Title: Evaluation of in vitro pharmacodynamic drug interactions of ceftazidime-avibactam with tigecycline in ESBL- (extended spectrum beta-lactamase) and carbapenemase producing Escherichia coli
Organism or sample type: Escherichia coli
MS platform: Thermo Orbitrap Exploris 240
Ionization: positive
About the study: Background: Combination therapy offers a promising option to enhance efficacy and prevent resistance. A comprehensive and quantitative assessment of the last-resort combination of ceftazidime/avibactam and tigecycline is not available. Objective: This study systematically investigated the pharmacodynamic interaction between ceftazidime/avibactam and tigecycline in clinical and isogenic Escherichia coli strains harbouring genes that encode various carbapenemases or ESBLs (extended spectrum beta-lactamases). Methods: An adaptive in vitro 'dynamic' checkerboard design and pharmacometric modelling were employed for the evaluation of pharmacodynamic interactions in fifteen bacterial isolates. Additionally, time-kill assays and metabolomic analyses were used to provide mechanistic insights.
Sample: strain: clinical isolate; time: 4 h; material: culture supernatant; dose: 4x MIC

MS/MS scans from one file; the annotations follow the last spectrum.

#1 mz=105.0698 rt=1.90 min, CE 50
42.0337 1
77.0385 12 C6H5+ (loss of C2H4)
79.0542 26 C6H7+ (loss of C2H2)
95.0491 6
103.0542 16
105.0698 100 C8H9+ precursor
#2 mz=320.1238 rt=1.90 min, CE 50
56.0494 5 C3H6N+
61.0105 5
74.0601 3
85.0395 8 C3H5N2O+
86.0964 5 C5H12N+
104.0527 4
118.0656 5 C8H8N+
128.0492 18 C9H6N+
130.0647 4
132.0440 16 C8H6NO+
145.0765 6 C9H9N2+
146.0599 100 C9H8NO+
156.0441 5 C10H6NO+
158.0605 6 C10H8NO+
172.1156 4
173.0707 11 C10H9N2O+
174.0566 3
185.0702 7 C11H9N2O+
211.0886 3
212.0807 3
217.1364 4
229.0973 3
230.0922 5 C12H12N3O2+ (loss of C3H6O3)
256.1091 4
258.0879 9 C13H12N3O3+ (loss of C2H6O2)
#3 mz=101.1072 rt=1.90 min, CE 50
41.0384 2 C3H5+ (loss of C2H8N2)
42.0337 5 C2H4N+ (loss of C3H9N)
43.0541 3 C3H7+ (loss of C2H6N2)
55.0541 3 C4H7+ (loss of CH6N2)
56.0494 3 C3H6N+ (loss of C2H7N)
57.0698 23 C4H9+ (loss of CH4N2)
72.0679 7
84.0807 29 C5H10N+ (loss of NH3)
101.1073 100 C5H13N2+ precursor
#4 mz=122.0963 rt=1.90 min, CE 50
41.0386 3
41.9955 2
56.0494 74 C3H6N+ (loss of C5H6)
57.0335 44
58.0651 4
59.0729 4
62.9996 3
69.0334 6
74.0600 4
77.0388 3
79.0541 5 C6H7+ (loss of C2H5N)
80.8926 2
87.0443 4
103.0543 5
104.0705 62
105.0494 2
105.0698 100 C8H9+ (loss of NH3)
116.0260 2
#5 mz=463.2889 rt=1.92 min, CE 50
70.0650 13 C4H8N+
72.0805 4 C4H10N+
86.0965 9 C5H12N+
138.0520 22 C5H9NNaO2+
237.1222 4
251.1361 7 C11H20N2NaO3+
253.1520 28 C11H22N2NaO3+
350.2048 86 C16H29N3NaO4+
350.2545 7
390.2562 4
463.2894 100 C22H40N4NaO5+ precursor
#6 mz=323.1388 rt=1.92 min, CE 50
74.0236 12 C2H4NO2+
91.0544 18 C7H7+
95.0603 17 C5H7N2+
105.0702 30 C8H9+
117.0702 11 C9H9+
118.0651 9 C8H8N+
119.0732 57 C8H9N+•
120.0810 22 C8H10N+
129.0695 8 C10H9+
130.0652 88 C9H8N+
132.0444 38 C8H6NO+
132.0806 17 C9H10N+
133.0434 8
144.0808 58 C10H10N+
145.0892 40 C10H11N+•
146.0605 15 C9H8NO+
146.0962 8 C10H12N+
158.0600 100 C10H8NO+
160.0759 24 C10H10NO+
175.0861 13 C10H11N2O+
178.0857 17 C10H12NO2+
178.1338 15
186.0790 8
190.0872 12
234.0931 12
259.1234 16 C18H15N2+ (loss of CH2O2 + H2O)
277.1340 87 C18H17N2O+ (loss of CH2O2)
323.1392 22 C19H19N2O3+ precursor
#7 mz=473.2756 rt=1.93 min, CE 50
70.0650 100 C4H8N+
86.0964 13 C5H12N+
98.0601 4
120.0807 11 C8H10N+
217.1335 7 C13H17N2O+
229.1547 13 C11H21N2O3+
245.1277 3
376.2239 2
#8 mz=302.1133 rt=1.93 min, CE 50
56.0495 10 C3H6N+
69.0336 7 C4H5O+
74.0599 7 C3H8NO+
84.0442 5 C4H6NO+
85.0397 13 C3H5N2O+
86.0964 11
97.0398 11 C4H5N2O+
118.0655 6 C8H8N+
128.0492 19 C9H6N+
130.0650 6 C9H8N+
132.0444 40 C8H6NO+
133.0517 5
134.0601 8 C8H8NO+
145.0759 20 C9H9N2+
146.0600 100 C9H8NO+
155.0607 6 C10H7N2+
156.0444 14 C10H6NO+
157.0758 5 C10H9N2+
158.0602 13 C10H8NO+
171.0550 6 C10H7N2O+
173.0709 24 C10H9N2O+
174.0548 10 C10H8NO2+
185.0705 16 C11H9N2O+
211.0867 7 C13H11N2O+ (loss of C2H5NO3)
212.0820 10 C12H10N3O+ (loss of C3H6O3)
213.0662 5 C12H9N2O2+ (loss of C3H7NO2)
230.0927 8 C12H12N3O2+ (loss of C3H4O2)
258.0865 18 C13H12N3O3+ (loss of C2H4O)
#9 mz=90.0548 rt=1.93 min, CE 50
44.0494 100 C2H6N+ (loss of CH2O2)
48.0491 3
72.0810 3
90.0550 6 C3H8NO2+ precursor
#10 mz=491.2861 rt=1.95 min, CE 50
70.0650 100 C4H8N+
72.0807 7 C4H10N+
86.0964 4
119.0494 3
136.0755 17 C8H10NO+
229.1545 24 C11H21N2O3+
279.1364 4
#11 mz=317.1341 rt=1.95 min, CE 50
55.0544 9 C4H7+
72.0807 100 C4H10N+
73.0788 4
73.0839 26
79.9542 2
84.0443 17 C4H6NO+
86.0965 5 C5H12N+
87.0997 2
102.0550 6 C4H8NO2+
130.0504 7 C5H8NO3+
142.0864 4 C7H12NO2+
142.1229 3
148.0603 4 C5H10NO4+
171.1493 8 C9H19N2O+
172.1528 8
294.9459 2
#12 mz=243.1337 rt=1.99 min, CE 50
56.0493 4 C3H6N+
69.0699 4 C5H9+
84.0443 95 C4H6NO+
86.0963 100 C5H12N+
129.0655 7 C5H9N2O2+
132.1017 24 C6H14NO2+
197.1284 13 C10H17N2O2+ (loss of CH2O2)
#13 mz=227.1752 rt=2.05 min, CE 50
69.0698 10 C5H9+
70.0650 6 C4H8N+
86.0963 100 C5H12N+
#14 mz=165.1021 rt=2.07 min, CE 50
54.0527 1
95.0493 2 C6H7O+ (loss of C3H6N2)
104.0731 2
109.0760 6 C6H9N2+ (loss of C3H4O)
119.0495 2 C8H7O+ (loss of CH6N2)
120.0809 3 C8H10N+ (loss of CH3NO)
123.0437 3
132.0682 3 C8H8N2+•
137.0710 13 C7H9N2O+ (loss of C2H4)
137.1079 3 C8H13N2+ (loss of CO)
147.0917 5 C9H11N2+ (loss of H2O)
150.0789 3 C8H10N2O+•
165.1021 100 C9H13N2O+ precursor
#15 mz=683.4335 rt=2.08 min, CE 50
72.0808 8 C4H10N+
86.0964 100 C5H12N+
183.1489 42 C10H19N2O+
199.1813 14 C11H23N2O+
211.1448 17 C11H19N2O2+
231.1712 7
#16 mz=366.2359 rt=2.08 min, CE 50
70.0650 7 C4H8N+
83.0783 4
86.0967 9 C5H12N+
114.1212 4
120.0812 4 C8H10N+
137.0593 5 C8H9O2+
140.0682 21 C5H11NNaO2+
154.0840 19 C6H13NNaO2+
164.0682 9 C7H11NNaO2+
253.1519 33 C11H22N2NaO3+
267.1677 78 C12H24N2NaO3+ (loss of C5H9NO)
331.7920 4
366.2370 100 C17H33N3NaO4+ precursor
#17 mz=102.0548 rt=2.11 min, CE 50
43.0291 4
56.0494 100 C3H6N+ (loss of CH2O2)
84.0444 11 C4H6NO+ (loss of H2O)
95.0142 3
102.0547 15 C4H8NO2+ precursor
#18 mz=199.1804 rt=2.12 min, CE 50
69.0698 14 C5H9+
70.0650 2
72.0807 12 C4H10N+
86.0963 100 C5H12N+
#19 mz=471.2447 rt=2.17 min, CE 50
61.9337 8
70.0650 95 C4H8N+
72.0807 72 C4H10N+
84.0446 31 C4H6NO+
85.0396 9 C3H5N2O+
86.0964 100 C5H12N+
97.0477 10
102.0054 10
102.0549 19 C4H8NO2+
116.1093 9
127.0869 17 C6H11N2O+
141.1025 18 C7H13N2O+
148.0603 13 C5H10NO4+
155.0810 10 C7H11N2O2+
169.0976 12 C8H13N2O2+
183.1495 17 C10H19N2O+
211.1082 18 C10H15N2O3+
#20 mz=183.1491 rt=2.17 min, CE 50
70.0651 100 C4H8N+
86.0964 7 C5H12N+ (loss of C5H7NO)
#21 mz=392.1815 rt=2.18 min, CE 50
72.0809 7 C4H10N+
84.0443 4
85.0396 54 C3H5N2O+
86.0966 19 C5H12N+
91.0539 14 C7H7+
107.0493 7 C7H7O+
113.0345 25 C4H5N2O2+
113.1073 43 C6H13N2+
119.0490 18 C8H7O+
123.0441 13 C7H7O2+
136.0757 100 C8H10NO+
141.1020 50 C7H13N2O+
146.0601 5 C9H8NO+
147.0442 7 C9H7O2+
161.8759 3
165.0549 24 C9H9O3+
169.0972 41 C8H13N2O2+
182.0813 12 C9H12NO3+
211.1080 48 C10H15N2O3+
261.0857 5
358.0467 3
#22 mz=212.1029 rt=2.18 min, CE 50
58.0649 9 C3H8N+
70.0651 100 C4H8N+
71.0684 45
72.0808 8 C4H10N+
86.0963 11 C5H12N+
87.0997 6
98.0600 7 C5H8NO+
125.0709 51 C6H9N2O+ (loss of C3H5NO2)
145.9248 4
153.0665 4 C7H9N2O2+ (loss of C2H5NO)
165.0428 4
195.0770 11 C9H11N2O3+ (loss of NH3)

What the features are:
1 (105.0698): Ion formula C8H9+; adduct and structure open. May be an in-source fragment.
2 (320.1238): Ion C15H18N3O5+, likely [M+H]+ of C15H17N3O5; structure open.
3 (101.1072): Ion C5H13N2+, likely [M+H]+ of C5H12N2; structure open.
Possible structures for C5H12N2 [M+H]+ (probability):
  0.48 pentanimidamide, CCCCC(=N)N
  0.03 2-methylbutanimidamide, CCC(C)C(=N)N
  0.49 not listed
4 (122.0963): Ion formula C8H12N+; adduct and structure open.
Possible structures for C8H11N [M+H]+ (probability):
  0.13 Phenethylamine, NCCc1ccccc1
  0.87 not listed
5 (463.2889): Ion C22H40N4NaO5+, likely [M+Na]+ of C22H40N4O5; structure open.
6 (323.1388): Ion C19H19N2O3+, likely [M+H]+ of C19H18N2O3; structure open.
7 (473.2756): Ion formula C25H37N4O5+; adduct and structure open. Class: Polypeptides.
8 (302.1133): Ion C15H16N3O4+, likely [M+H]+ of C15H15N3O4; structure open.
9 (90.0548): Ion formula C3H8NO2+; adduct and structure open.
Possible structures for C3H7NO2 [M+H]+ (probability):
  0.05 Alanine, CC(N)C(=O)O
  0.04 Sarcosine, CNCC(=O)O
  0.04 beta-Alanine, NCCC(=O)O
  0.87 not listed
10 (491.2861): Ion C25H39N4O6+, likely [M+H]+ of C25H38N4O6; structure open.
Possible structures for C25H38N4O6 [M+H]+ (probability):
  0.07 CC(C)CC(NC(=O)C(N)C(C)C)C(=O)N1CCCC1C(=O)NC(Cc1ccc(O)cc1)C(=O)O (in silico)
  0.05 CCC(C)C(NC(=O)C(N)C(C)C)C(=O)N1CCCC1C(=O)NC(Cc1ccc(O)cc1)C(=O)O (in silico)
  0.88 not listed
11 (317.1341): Ion C13H21N2O7+, likely [M+H]+ of C13H20N2O7; structure open.
12 (243.1337): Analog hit: Pyroglutamylvaline | CC(C)C(NC(=O)C1CCC(=O)N1)C(=O)O | [M+H]+ | delta +14.0157 | +CH2. Likely C11H18N2O4, observed as [M+H]+. Most simply one more CH2 (methylated form or homolog), position undetermined. The scaffold is a hypothesis.
13 (227.1752): Ion formula C12H23N2O2+; adduct and structure open.
14 (165.1021): Ion C9H13N2O+, likely [M+H]+ of C9H12N2O; structure open.
15 (683.4335): Ion formula C33H59N6O9+; adduct and structure open.
16 (366.2359): Ion C17H33N3NaO4+, likely [M+Na]+ of C17H33N3O4; structure open.
17 (102.0548): Ion formula C4H8NO2+; adduct and structure open. May be an in-source fragment.
18 (199.1804): Ion formula C11H23N2O+; adduct and structure open.
19 (471.2447): Ion formula C21H35N4O8+; adduct and structure open.
20 (183.1491): Ion formula C10H19N2O+; adduct and structure open. May be an in-source fragment.
21 (392.1815): Ion C19H26N3O6+, likely [M+H]+ of C19H25N3O6; structure open. Class: Carboxylic acids and derivatives.
Possible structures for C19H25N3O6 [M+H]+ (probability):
  0.20 CC(C)CC1NC(=O)C(CC(=O)NC(Cc2ccc(O)cc2)C(=O)O)NC1=O (in silico)
  0.80 not listed
22 (212.1029): Ion formula C9H14N3O3+; adduct and structure open. Class: Carboxylic acids and derivatives.
Possible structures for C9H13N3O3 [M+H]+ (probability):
  0.13 NC(=O)CC1NC(=O)C2CCCN2C1=O (in silico)
  0.87 not listed
